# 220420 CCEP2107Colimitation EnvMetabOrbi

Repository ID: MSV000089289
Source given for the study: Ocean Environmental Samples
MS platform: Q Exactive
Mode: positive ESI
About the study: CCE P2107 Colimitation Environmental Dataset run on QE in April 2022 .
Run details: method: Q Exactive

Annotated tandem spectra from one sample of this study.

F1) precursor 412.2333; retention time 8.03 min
91.0542 537 C7H7+
93.0699 534 C7H9+
105.0700 747 C8H9+
107.0856 505 C8H11+
109.0650 532 C7H9O+
119.0856 896 C9H11+
133.1013 512 C10H13+
143.0856 522 C11H11+
145.1013 671 C11H13+
147.1170 999 C11H15+
157.1013 460 C12H13+
159.1172 492 C12H15+
161.0964 528 C11H13O+
169.1011 611 C13H13+
171.1168 500 C13H15+
185.1326 518 C14H17+
187.1120 642 C13H15O+
205.1226 716 C13H17O2+
299.1642 479 C19H23O3+
299.2007 655 C20H27O2+
317.1752 533 C19H25O4+ (loss of C2H9NO3)
331.1906 484 C20H27O4+ (loss of CH7NO3)
345.1697 643 C20H25O5+ (loss of CH9NO2)
359.1852 576 C21H27O5+ (loss of 2 H2O + NH3)
363.1813 603 C20H27O6+ (loss of CH7NO)
377.1966 913 C21H29O6+ (loss of H2O + NH3)
395.1629 451
395.2147 481
Best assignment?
Best ion formula, uncertain: C21H34NO7+.

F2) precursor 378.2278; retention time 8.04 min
107.0492 37
111.0441 27
135.0805 484 C9H11O+
179.1068 999 C11H15O2+
201.1120 85 C10H17O4+
215.1279 95 C11H19O4+
223.1331 406 C13H19O3+
343.1551 22
361.1643 34
Which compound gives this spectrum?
Composition C21H32NO5+; not identified further.

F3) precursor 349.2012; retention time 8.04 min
93.0700 225 C7H9+
95.0856 374 C7H11+
105.0702 212 C8H9+
107.0857 221 C8H11+
109.0650 193 C7H9O+
119.0856 262 C9H11+
123.0806 183 C8H11O+
133.1014 212 C10H13+
145.1013 210 C11H13+
151.0757 220 C9H11O2+
157.1015 220 C12H13+
171.1169 193 C13H15+
173.1328 197 C13H17+
185.1328 202 C14H17+
197.1323 188 C15H17+
229.1223 261 C15H17O2+
243.1380 245 C16H19O2+
257.1538 203 C17H21O2+ (loss of C3H8O3)
271.1331 251 C17H19O3+ (loss of C3H10O2)
271.1692 263 C18H23O2+ (loss of C2H6O3)
285.1850 285 C19H25O2+ (loss of CH2O2 + H2O)
289.1803 189 C18H25O3+ (loss of C2H4O2)
313.1802 354 C20H25O3+ (loss of 2 H2O)
317.1388 186
317.1749 253 C19H25O4+ (loss of CH4O)
331.1533 305
331.1909 549 C20H27O4+ (loss of H2O)
349.2002 999 C20H29O5+ precursor
Best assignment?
Composition C20H29O5+; not identified further.
